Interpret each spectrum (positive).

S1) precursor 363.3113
57.070 | 15 "C4H9+"; 71.086 | 16 "C5H11+"; 85.101 | 8 "C6H13+"; 89.060 | 100; 93.963 | 7; 107.070 | 9 "C4H11O3+"; 126.920 | 8; 128.134 | 7; 133.086 | 35; 195.123 | 8 "C8H19O5+ (C12H24 lost)"
Annotation: Formula C20H42O5, ion [M+H]+. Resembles 3,6,9,12-Tetraoxatetracosan-1-ol (C(CCCC)CCCCCCCOCCOCCOCCOCCO) but not peak for peak; possibly an isomer. The spectrum does not place double bonds or branches. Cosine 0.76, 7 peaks. Retention time: 7.1 min.

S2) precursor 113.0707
54.034 | 2; 55.018 | 2 "C3H3O+ (C2H6N2 lost)"; 55.055 | 6 "C4H7+ (CH2N2O lost)"; 56.050 | 2 "C3H6N+ (C2H3NO lost)"; 59.061 | 21 "C2H7N2+ (C3H2O lost)"; 60.045 | 6 "C2H6NO+ (C3H3N lost)"; 69.045 | 46 "C3H5N2+ (C2H4O lost)"; 70.065 | 5 "C4H8N+ (HNCO lost)"; 71.061 | 4 "C3H7N2+ (C2H2O lost)"; 71.069 | 3
71.930 | 2; 72.045 | 2 "C3H6NO+ (C2H3N lost)"; 72.081 | 15; 72.937 | 8; 73.065 | 2 "C4H9O+ (CN2 lost)"; 83.060 | 17 "C4H7N2+ (CH2O lost)"; 85.076 | 3 "C4H9N2+ (CO lost)"; 90.948 | 3; 95.060 | 3 "C5H7N2+ (H2O lost)"; 96.044 | 2 "C5H6NO+ (NH3 lost)"
96.081 | 4; 113.071 | 100 "precursor"
Annotation: Likely formula C5H8N2O ([M+H]+, ion C5H9N2O+). Retention time: 11.8 min.
Possible structures for C5H8N2O [M+H]+ (probability): OCCn1ccnc1: 18% | other: 82%

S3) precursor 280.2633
55.055 | 14 "C4H7+"; 57.070 | 30 "C4H9+"; 67.055 | 53 "C5H7+"; 69.070 | 39 "C5H9+"; 81.070 | 77 "C6H9+ (C12H25NO lost)"; 83.086 | 38 "C6H11+ (C12H23NO lost)"; 95.086 | 100 "C7H11+ (C11H23NO lost)"; 97.065 | 14 "C6H9O+ (C12H25N lost)"; 97.101 | 43 "C7H13+ (C11H21NO lost)"; 107.086 | 16 "C8H11+ (C10H23NO lost)"
109.101 | 58 "C8H13+ (C10H21NO lost)"; 111.080 | 12 "C7H11O+ (C11H23N lost)"; 119.085 | 12 "C9H11+ (C9H23NO lost)"; 121.101 | 16 "C9H13+ (C9H21NO lost)"; 123.117 | 19 "C9H15+ (C9H19NO lost)"; 133.101 | 28 "C10H13+ (C8H21NO lost)"; 135.116 | 36 "C10H15+ (C8H19NO lost)"; 147.117 | 18 "C11H15+ (C7H19NO lost)"; 161.133 | 14; 245.227 | 61 "C18H29+ (H2O + NH3 lost)"
263.237 | 61 "C18H31O+ (NH3 lost)"; 280.263 | 80 "precursor"
Annotation: The ion is C18H34NO+. Class: Fatty Acyls. Retention time: 6.4 min.

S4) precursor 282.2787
55.055 | 6 "C4H7+"; 57.070 | 9 "C4H9+"; 60.045 | 21 "C2H6NO+"; 69.070 | 25 "C5H9+"; 71.086 | 6 "C5H11+"; 83.086 | 20 "C6H11+ (C12H25NO lost)"; 84.974 | 5; 97.101 | 9 "C7H13+ (C11H23NO lost)"; 111.117 | 7 "C8H15+ (C10H21NO lost)"; 117.003 | 5
231.902 | 6; 236.877 | 6; 240.268 | 36 "C16H34N+ (C2H2O lost)"; 241.885 | 10; 259.896 | 5; 282.279 | 100 "precursor"
Annotation: The ion is C18H36NO+. Retention time: 11.9 min.
Possible structures (probability): N-[(E)-hexadec-2-enyl]acetamide, CCCCCCCCCCCCCC=CCNC(C)=O as [M+H]+: 44% | N-[(2S,3R)-3-hydroxyhexadecan-2-yl]acetamide, CCCCCCCCCCCCCC(O)C(C)NC(C)=O as [M+H-H2O]+: 8% | other: 48%

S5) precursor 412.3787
53.919 | 3; 62.060 | 20 "C2H8NO+"; 68.914 | 4; 85.065 | 6 "C5H9O+"; 102.091 | 23 "C5H12NO+"; 161.924 | 5; 255.232 | 60 "C16H31O2+ (C9H19NO lost)"; 256.235 | 6; 272.258 | 8 "C16H34NO2+ (C9H16O lost)"; 312.289 | 100 "C19H38NO2+ (C6H12O lost)"
313.290 | 5; 412.377 | 92 "precursor"
Annotation: Likely formula C25H49NO3 ([M+H]+, ion C25H50NO3+). Class: Fatty Acyls. Retention time: 6.4 min.
Possible structures for C25H49NO3 [M+H]+ (probability): CCCCCCCCCCCCCC(=O)OCCN1C(C)(C)CC(O)CC1(C)C (in silico): 18% | other: 82%

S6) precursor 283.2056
80.948 | 9; 84.033 | 5; 154.928 | 6; 159.081 | 47 "C11H11O+ (C9H16 lost)"; 161.096 | 64 "C11H13O+ (C9H14 lost)"; 197.984 | 7; 283.205 | 100 "precursor"
Annotation: The ion is C20H27O+. Retention time: 6.2 min.
Possible structures (probability): C=CC1CCC2C3CCc4cc(O)ccc4C3CCC12C as [M+H]+: 16% | CCC1CC2(C)C(O)CCC2C2CCc3cc(O)ccc3C12 as [M+H-H2O]+: 9% | CCC1Cc2cc(O)ccc2C2CCC3(C)C(O)CCC3C12 as [M+H-H2O]+: 6% | other: 69%

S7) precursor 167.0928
50.950 | 2; 56.054 | 2; 84.044 | 20 "C4H6NO+ (C3H5N3 lost)"; 84.946 | 4; 124.087 | 7 "C6H10N3+ (HNCO lost)"; 125.082 | 100 "C5H9N4+ (C2H2O lost)"; 126.066 | 27 "C5H8N3O+ (C2H3N lost)"; 149.071 | 7; 150.066 | 5 "C7H8N3O+ (NH3 lost)"; 167.092 | 10 "precursor"
Annotation: The ion is C7H11N4O+. Class: Organonitrogen compounds. Retention time: 11.7 min.

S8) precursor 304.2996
58.066 | 17 "C3H8N+"; 90.977 | 3; 91.054 | 44 "C7H7+"; 136.175 | 2; 155.875 | 2; 164.924 | 3; 212.236 | 22 "C14H30N+ (C7H8 lost)"; 304.299 | 100 "precursor"
Annotation: The ion is C21H38N+. Class: Benzene and substituted derivatives. Retention time: 6.2 min.

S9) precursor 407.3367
52.978 | 6; 57.070 | 27 "C4H9+"; 68.005 | 6; 71.086 | 29 "C5H11+"; 77.895 | 6; 85.101 | 13 "C6H13+"; 89.060 | 100; 133.086 | 44; 342.924 | 7
Annotation: C22H46O6, [M+H]+: Laureth-5 or an isomer (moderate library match). CCCCCCCCCCCCOCCOCCOCCOCCOCCO The spectrum does not place double bonds or branches. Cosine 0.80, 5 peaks. Retention time: 7.1 min.

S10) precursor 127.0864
57.935 | 5; 58.066 | 22 "C3H8N+ (C3H3NO lost)"; 59.061 | 69 "C2H7N2+ (C4H4O lost)"; 60.045 | 8 "C2H6NO+ (C4H5N lost)"; 68.050 | 15 "C4H6N+ (C2H5NO lost)"; 69.034 | 26 "C4H5O+ (C2H6N2 lost)"; 69.070 | 7 "C5H9+ (CH2N2O lost)"; 82.065 | 4 "C5H8N+ (CH3NO lost)"; 83.060 | 8 "C4H7N2+ (C2H4O lost)"; 84.044 | 4 "C4H6NO+ (C2H5N lost)"
84.056 | 4; 84.081 | 4 "C5H10N+ (HNCO lost)"; 85.076 | 95 "C4H9N2+ (C2H2O lost)"; 86.060 | 13 "C4H8NO+ (C2H3N lost)"; 86.079 | 6; 86.096 | 21; 99.092 | 14 "C5H11N2+ (CO lost)"; 109.076 | 7 "C6H9N2+ (H2O lost)"; 110.060 | 5 "C6H8NO+ (NH3 lost)"; 116.972 | 5
118.967 | 4; 127.087 | 100 "precursor"
Annotation: The ion is C6H11N2O+. Retention time: 11.8 min.

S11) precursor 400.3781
60.090 | 5; 70.907 | 6; 204.068 | 5; 218.186 | 7; 311.294 | 100 "C20H39O2+ (C4H11NO lost)"; 343.221 | 11; 400.377 | 26 "precursor"
Annotation: The ion is C24H50NO3+. Retention time: 7.6 min.

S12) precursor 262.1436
56.964 | 2; 69.034 | 4 "C4H5O+ (C11H15NO2 lost)"; 109.133 | 3; 138.977 | 4; 173.082 | 4; 216.102 | 40 "C13H14NO2+ (C2H6O lost)"; 244.133 | 100 "C15H18NO2+ (H2O lost)"; 245.135 | 5; 262.144 | 56 "precursor"
Annotation: Likely formula C15H19NO3 ([M+H]+, ion C15H20NO3+). Retention time: 5.8 min.
Possible structures for C15H19NO3 [M+H]+ (probability): CCN(CC)c1ccc2c(C)c(CO)c(=O)oc2c1: 36% | other: 64%

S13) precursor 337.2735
55.055 | 28 "C4H7+"; 55.941 | 15; 67.055 | 71 "C5H7+"; 69.070 | 27 "C5H9+"; 81.070 | 100 "C6H9+"; 95.086 | 78 "C7H11+"; 97.101 | 20 "C7H13+"; 102.135 | 16; 105.143 | 16; 109.101 | 20 "C8H13+"
146.000 | 17; 261.101 | 21; 294.683 | 16; 337.274 | 99 "precursor"
Annotation: The ion is C21H37O3+. Retention time: 5.7 min.

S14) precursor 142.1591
55.055 | 36 "C4H7+ (C5H13N lost)"; 57.070 | 18 "C4H9+ (C5H11N lost)"; 67.046 | 2; 69.070 | 72 "C5H9+ (C4H11N lost)"; 72.937 | 3; 79.018 | 3; 83.086 | 50 "C6H11+ (C3H9N lost)"; 88.023 | 3; 97.007 | 4; 97.101 | 2
113.964 | 3; 118.967 | 19; 120.023 | 25; 142.159 | 100 "precursor"
Annotation: The ion is C9H20N+. Retention time: 4.4 min.

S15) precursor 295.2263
67.055 | 19 "C5H7+"; 69.070 | 18 "C5H9+"; 71.086 | 19 "C5H11+"; 75.950 | 4; 80.948 | 7; 81.070 | 9 "C6H9+"; 93.070 | 7 "C7H9+"; 95.086 | 21 "C7H11+"; 99.081 | 9 "C6H11O+ (C12H20O2 lost)"; 107.085 | 5 "C8H11+ (C10H20O3 lost)"
109.101 | 9 "C8H13+ (C10H18O3 lost)"; 119.085 | 7 "C9H11+ (C9H20O3 lost)"; 121.101 | 8 "C9H13+ (C9H18O3 lost)"; 133.102 | 7 "C10H13+ (C8H18O3 lost)"; 135.117 | 6 "C10H15+ (C8H16O3 lost)"; 137.095 | 7 "C9H13O+ (C9H18O2 lost)"; 147.117 | 6 "C11H15+ (C7H16O3 lost)"; 277.215 | 66 "C18H29O2+ (H2O lost)"; 295.226 | 100 "precursor"
Annotation: The ion is C18H31O3+. Retention time: 6.0 min.

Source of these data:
Sample origin: Mus musculus
MS platform: Q Exactive
Run details: latitude and longitude as deposited: 40.10 N, 107.25 W; method: C18 reverse phase, positive mode, Q Exactive; setting: chronic disruption of rhythms; material: blood plasma; time: day 64; social defeat: no (home cage control); treatment: vehicle (borate-buffered saline); strain: C57BL/6N
Project: ONR Primary - plasma
Tags: GNPS, sleep, metabolomics
